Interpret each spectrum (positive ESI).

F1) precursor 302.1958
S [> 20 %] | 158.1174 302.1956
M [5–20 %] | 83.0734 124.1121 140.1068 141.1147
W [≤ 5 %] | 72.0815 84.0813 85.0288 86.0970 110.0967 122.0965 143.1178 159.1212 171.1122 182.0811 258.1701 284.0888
Putatively Trachelanthine (C15H27NO5, [M+H]+): CC(C)C(O)(C(=O)OCC1CC[N+]2([O-])CCCC12)C(C)O. Belongs to Organoheterocyclic compounds > Pyrrolizidines. Energy setting: 27.5.
Annotated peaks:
84.0813 = C5H10N+
110.0967 = C7H12N+
122.0965 = C8H12N+
124.1121 = C8H14N+
140.1068 = C8H14NO+ from *CC1CC[N+]2([O-])CCCC12
158.1174 = C8H16NO2+ from *OCC1CC[N+]2([O-])CCCC12
302.1956 = C15H28NO5+ (precursor)

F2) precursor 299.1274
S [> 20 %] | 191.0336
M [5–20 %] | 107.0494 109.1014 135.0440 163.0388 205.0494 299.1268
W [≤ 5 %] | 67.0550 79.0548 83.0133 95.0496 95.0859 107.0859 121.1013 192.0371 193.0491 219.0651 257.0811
Composition C18H19O4+; not identified further. (p = 0.98). Energy setting: 27.5.
Annotated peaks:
95.0859 = C7H11+
107.0494 = C7H7O+
109.1014 = C8H13+
135.0440 = C8H7O2+
163.0388 = C9H7O3+
191.0336 = C10H7O4+
205.0494 = C11H9O4+ (C7H10 lost)
299.1268 = C18H19O4+ (precursor)

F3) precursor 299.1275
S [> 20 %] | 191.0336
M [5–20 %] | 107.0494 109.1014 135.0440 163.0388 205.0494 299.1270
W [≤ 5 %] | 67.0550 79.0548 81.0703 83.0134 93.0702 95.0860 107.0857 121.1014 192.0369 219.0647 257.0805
Composition C18H19O4+; not identified further. (p = 0.98). Energy setting: 27.5.
Annotated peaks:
95.0860 = C7H11+
107.0494 = C7H7O+
109.1014 = C8H13+
135.0440 = C8H7O2+
163.0388 = C9H7O3+
191.0336 = C10H7O4+
205.0494 = C11H9O4+ (C7H10 lost)
299.1270 = C18H19O4+ (precursor)

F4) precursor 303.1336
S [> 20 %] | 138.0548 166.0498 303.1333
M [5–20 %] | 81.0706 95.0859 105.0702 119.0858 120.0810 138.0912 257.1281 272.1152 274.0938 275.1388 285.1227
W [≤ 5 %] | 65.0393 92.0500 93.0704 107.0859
C16H19N2O4+; most likely C16H18N2O4 as [M+H]+. No structure assigned. (p = 0.81). Energy setting: 27.5.
Annotated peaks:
65.0393 = C5H5+
81.0706 = C6H9+
92.0500 = C6H6N+
93.0704 = C7H9+
95.0859 = C7H11+
105.0702 = C8H9+
107.0859 = C8H11+
119.0858 = C9H11+
120.0810 = C8H10N+
138.0548 = C7H8NO2+
138.0912 = C8H12NO+
166.0498 = C8H8NO3+
257.1281 = C15H17N2O2+ (CH2O2 lost)
272.1152 = C15H16N2O3+•
274.0938 = C14H14N2O4+•
275.1388 = C15H19N2O3+ (CO lost)
285.1227 = C16H17N2O3+ (H2O lost)
303.1333 = C16H19N2O4+ (precursor)

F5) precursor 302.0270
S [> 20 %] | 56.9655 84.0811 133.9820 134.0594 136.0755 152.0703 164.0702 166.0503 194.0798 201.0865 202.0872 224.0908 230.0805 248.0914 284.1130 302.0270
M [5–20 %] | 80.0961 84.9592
Not annotated. Energy setting: 27.5.

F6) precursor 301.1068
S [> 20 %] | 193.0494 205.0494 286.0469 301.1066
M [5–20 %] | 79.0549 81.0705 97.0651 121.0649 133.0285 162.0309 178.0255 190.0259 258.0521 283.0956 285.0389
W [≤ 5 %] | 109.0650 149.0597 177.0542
Composition C17H17O5+; not identified further. (p = 0.98). Energy setting: 27.5.
Annotated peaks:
79.0549 = C6H7+
81.0705 = C6H9+
97.0651 = C6H9O+
121.0649 = C8H9O+
133.0285 = C8H5O2+
149.0597 = C9H9O2+
162.0309 = C9H6O3+•
190.0259 = C10H6O4+•
193.0494 = C10H9O4+
205.0494 = C11H9O4+ (C6H8O lost)
258.0521 = C14H10O5+•
283.0956 = C17H15O4+ (H2O lost)
301.1066 = C17H17O5+ (precursor)

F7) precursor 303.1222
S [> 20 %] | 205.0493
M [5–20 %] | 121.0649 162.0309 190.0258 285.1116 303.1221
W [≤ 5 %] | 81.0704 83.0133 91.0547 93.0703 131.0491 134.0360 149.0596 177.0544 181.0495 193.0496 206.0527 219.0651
C17H19O5+; most likely C17H18O5 as [M+H]+. No structure assigned. Class: Coumarins and derivatives. (p = 0.83). Energy setting: 27.5.
Annotated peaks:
121.0649 = C8H9O+
162.0309 = C9H6O3+•
190.0258 = C10H6O4+•
205.0493 = C11H9O4+ (C6H10O lost)
285.1116 = C17H17O4+ (H2O lost)
303.1221 = C17H19O5+ (precursor)

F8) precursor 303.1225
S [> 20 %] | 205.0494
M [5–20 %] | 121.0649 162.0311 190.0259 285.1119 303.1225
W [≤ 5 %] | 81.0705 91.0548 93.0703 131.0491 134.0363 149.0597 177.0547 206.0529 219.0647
C17H19O5+; most likely C17H18O5 as [M+H]+. No structure assigned. Class: Coumarins and derivatives. (p = 0.83). Energy setting: 27.5.
Annotated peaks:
121.0649 = C8H9O+
162.0311 = C9H6O3+•
190.0259 = C10H6O4+•
205.0494 = C11H9O4+ (C6H10O lost)
285.1119 = C17H17O4+ (H2O lost)
303.1225 = C17H19O5+ (precursor)

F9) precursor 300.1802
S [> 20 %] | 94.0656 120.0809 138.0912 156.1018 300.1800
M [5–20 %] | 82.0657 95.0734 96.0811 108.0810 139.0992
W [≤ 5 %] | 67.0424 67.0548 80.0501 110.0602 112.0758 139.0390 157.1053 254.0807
Composition C15H26NO5+; not identified further. Class: Tropane alkaloids. (p = 1.00). Energy setting: 27.5.
Annotated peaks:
80.0501 = C5H6N+
82.0657 = C5H8N+
94.0656 = C6H8N+
96.0811 = C6H10N+
108.0810 = C7H10N+
120.0809 = C8H10N+
138.0912 = C8H12NO+
156.1018 = C8H14NO2+
300.1800 = C15H26NO5+ (precursor)

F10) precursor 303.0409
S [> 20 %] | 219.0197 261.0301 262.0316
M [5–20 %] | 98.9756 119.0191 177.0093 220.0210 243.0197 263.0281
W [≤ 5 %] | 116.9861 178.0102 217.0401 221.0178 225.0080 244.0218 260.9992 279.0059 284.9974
Unassigned. Energy setting: 27.5.

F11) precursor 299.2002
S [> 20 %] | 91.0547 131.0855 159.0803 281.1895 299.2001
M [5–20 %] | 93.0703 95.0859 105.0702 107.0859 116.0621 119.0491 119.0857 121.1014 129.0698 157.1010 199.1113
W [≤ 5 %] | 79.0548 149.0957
Composition C20H27O2+; not identified further. (p = 1.00). Energy setting: 27.5.
Annotated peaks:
79.0548 = C6H7+
91.0547 = C7H7+
93.0703 = C7H9+
95.0859 = C7H11+
105.0702 = C8H9+
107.0859 = C8H11+
119.0491 = C8H7O+
119.0857 = C9H11+
121.1014 = C9H13+
129.0698 = C10H9+
131.0855 = C10H11+
149.0957 = C10H13O+
157.1010 = C12H13+
159.0803 = C11H11O+
199.1113 = C14H15O+
281.1895 = C20H25O+ (H2O lost)
299.2001 = C20H27O2+ (precursor)

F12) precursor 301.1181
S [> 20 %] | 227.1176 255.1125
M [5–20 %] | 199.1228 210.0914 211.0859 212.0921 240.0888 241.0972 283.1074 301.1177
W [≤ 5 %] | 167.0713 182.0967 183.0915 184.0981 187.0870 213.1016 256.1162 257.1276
C16H17N2O4+; most likely C16H16N2O4 as [M+H]+. No structure assigned. (p = 0.91). Energy setting: 27.5.
Annotated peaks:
199.1228 = C13H15N2+
210.0914 = C14H12NO+ (C2H5NO3 lost)
211.0859 = C13H11N2O+ (C3H6O3 lost)
212.0921 = C10H14NO4+ (C6H3N lost)
227.1176 = C14H15N2O+ (C2H2O3 lost)
240.0888 = C14H12N2O2+•
241.0972 = C14H13N2O2+ (C2H4O2 lost)
255.1125 = C15H15N2O2+ (CH2O2 lost)
283.1074 = C16H15N2O3+ (H2O lost)
301.1177 = C16H17N2O4+ (precursor)

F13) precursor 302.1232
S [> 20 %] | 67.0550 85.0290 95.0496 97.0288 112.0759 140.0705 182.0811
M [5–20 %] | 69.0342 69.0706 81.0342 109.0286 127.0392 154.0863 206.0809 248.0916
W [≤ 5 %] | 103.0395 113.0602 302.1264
Composition C13H20NO7+; not identified further. (p = 1.00). Energy setting: 27.5.
Annotated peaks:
67.0550 = C5H7+
69.0342 = C4H5O+
69.0706 = C5H9+
81.0342 = C5H5O+
85.0290 = C4H5O2+
95.0496 = C6H7O+
97.0288 = C5H5O2+
109.0286 = C6H5O2+
112.0759 = C6H10NO+
127.0392 = C6H7O3+
140.0705 = C7H10NO2+
154.0863 = C8H12NO2+
182.0811 = C9H12NO3+
206.0809 = C11H12NO3+ (C2H8O4 lost)
248.0916 = C13H14NO4+ (3 H2O lost)
302.1264 = C13H20NO7+ (precursor)

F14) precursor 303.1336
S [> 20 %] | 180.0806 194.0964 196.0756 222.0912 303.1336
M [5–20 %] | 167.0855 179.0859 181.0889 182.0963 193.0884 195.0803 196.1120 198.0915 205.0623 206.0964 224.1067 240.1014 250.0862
C16H19N2O4+; most likely C16H18N2O4 as [M+H]+. No structure assigned. (p = 0.83). Energy setting: 27.5.
Annotated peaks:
167.0855 = C13H11+
179.0859 = C14H11+
180.0806 = C13H10N+
181.0889 = C13H11N+•
182.0963 = C13H12N+
193.0884 = C14H11N+•
194.0964 = C14H12N+
195.0803 = C14H11O+
196.0756 = C13H10NO+
196.1120 = C14H14N+
198.0915 = C13H12NO+
206.0964 = C15H12N+ (CH7NO4 lost)
222.0912 = C15H12NO+ (CH7NO3 lost)
224.1067 = C15H14NO+ (CH5NO3 lost)
240.1014 = C15H14NO2+ (CH5NO2 lost)
250.0862 = C16H12NO2+ (2 H2O + NH3 lost)
303.1336 = C16H19N2O4+ (precursor)

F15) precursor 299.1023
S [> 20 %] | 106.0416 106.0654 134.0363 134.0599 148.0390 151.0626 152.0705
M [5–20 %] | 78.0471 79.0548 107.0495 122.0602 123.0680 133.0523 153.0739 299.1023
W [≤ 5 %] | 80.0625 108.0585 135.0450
C16H15N2O4+; most likely C16H14N2O4 as [M+H]+. No structure assigned. (p = 0.81). Energy setting: 27.5.
Annotated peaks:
78.0471 = C6H6+•
79.0548 = C6H7+
106.0416 = C7H6O+•
106.0654 = C7H8N+
107.0495 = C7H7O+
122.0602 = C7H8NO+
123.0680 = C7H9NO+•
133.0523 = C8H7NO+•
134.0363 = C8H6O2+•
134.0599 = C8H8NO+
148.0390 = C8H6NO2+
151.0626 = C8H9NO2+•
152.0705 = C8H10NO2+
299.1023 = C16H15N2O4+ (precursor)

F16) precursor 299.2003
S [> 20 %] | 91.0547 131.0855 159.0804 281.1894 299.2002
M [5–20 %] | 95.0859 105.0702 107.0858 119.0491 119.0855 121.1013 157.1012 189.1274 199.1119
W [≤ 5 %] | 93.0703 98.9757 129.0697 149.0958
Composition C20H27O2+; not identified further. (p = 1.00). Energy setting: 27.5.
Annotated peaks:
91.0547 = C7H7+
93.0703 = C7H9+
95.0859 = C7H11+
105.0702 = C8H9+
107.0858 = C8H11+
119.0491 = C8H7O+
119.0855 = C9H11+
121.1013 = C9H13+
129.0697 = C10H9+
131.0855 = C10H11+
149.0958 = C10H13O+
157.1012 = C12H13+
159.0804 = C11H11O+
189.1274 = C13H17O+
199.1119 = C14H15O+
281.1894 = C20H25O+ (H2O lost)
299.2002 = C20H27O2+ (precursor)

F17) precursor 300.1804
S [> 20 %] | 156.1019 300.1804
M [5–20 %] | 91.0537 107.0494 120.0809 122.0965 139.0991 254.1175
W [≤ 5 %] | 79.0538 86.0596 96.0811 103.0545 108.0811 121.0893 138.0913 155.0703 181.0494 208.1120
Composition C15H26NO5+; not identified further. (p = 1.00). Energy setting: 27.5.
Annotated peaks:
79.0538 = C6H7+
86.0596 = C4H8NO+
91.0537 = C7H7+
96.0811 = C6H10N+
103.0545 = C8H7+
107.0494 = C7H7O+
108.0811 = C7H10N+
120.0809 = C8H10N+
122.0965 = C8H12N+
138.0913 = C8H12NO+
155.0703 = C8H11O3+
156.1019 = C8H14NO2+
300.1804 = C15H26NO5+ (precursor)

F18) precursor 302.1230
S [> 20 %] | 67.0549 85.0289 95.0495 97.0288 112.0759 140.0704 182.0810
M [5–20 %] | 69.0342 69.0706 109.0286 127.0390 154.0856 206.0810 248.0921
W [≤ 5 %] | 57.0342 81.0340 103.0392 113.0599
Composition C13H20NO7+; not identified further. (p = 1.00). Energy setting: 27.5.
Annotated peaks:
57.0342 = C3H5O+
67.0549 = C5H7+
69.0342 = C4H5O+
69.0706 = C5H9+
81.0340 = C5H5O+
85.0289 = C4H5O2+
95.0495 = C6H7O+
97.0288 = C5H5O2+
103.0392 = C4H7O3+
109.0286 = C6H5O2+
112.0759 = C6H10NO+
113.0599 = C6H9O2+
127.0390 = C6H7O3+
140.0704 = C7H10NO2+
154.0856 = C8H12NO2+
182.0810 = C9H12NO3+
206.0810 = C11H12NO3+ (C2H8O4 lost)
248.0921 = C13H14NO4+ (3 H2O lost)

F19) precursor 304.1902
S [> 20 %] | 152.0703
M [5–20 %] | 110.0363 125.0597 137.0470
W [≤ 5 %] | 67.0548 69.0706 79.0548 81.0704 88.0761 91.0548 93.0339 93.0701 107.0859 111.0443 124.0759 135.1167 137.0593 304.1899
Composition C18H26NO3+; not identified further. (p = 0.99). Energy setting: 27.5.
Annotated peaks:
125.0597 = C7H9O2+
152.0703 = C8H10NO2+
304.1899 = C18H26NO3+ (precursor)

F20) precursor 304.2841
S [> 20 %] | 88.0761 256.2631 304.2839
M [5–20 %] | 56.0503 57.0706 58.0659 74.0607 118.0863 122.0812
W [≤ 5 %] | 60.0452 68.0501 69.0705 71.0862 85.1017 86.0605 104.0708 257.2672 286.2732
Composition C17H38NO3+; not identified further. Class: Organonitrogen compounds. (p = 0.98). Energy setting: 27.5.
Annotated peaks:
56.0503 = C3H6N+
57.0706 = C4H9+
58.0659 = C3H8N+
60.0452 = C2H6NO+
71.0862 = C5H11+
74.0607 = C3H8NO+
85.1017 = C6H13+
88.0761 = C4H10NO+
118.0863 = C5H12NO2+
122.0812 = C4H12NO3+
256.2631 = C16H34NO+ (CH4O2 lost)
286.2732 = C17H36NO2+ (H2O lost)
304.2839 = C17H38NO3+ (precursor)

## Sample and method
Organism listed for the study: Clematis chinensis
Acquired on: Q Exactive
Dataset: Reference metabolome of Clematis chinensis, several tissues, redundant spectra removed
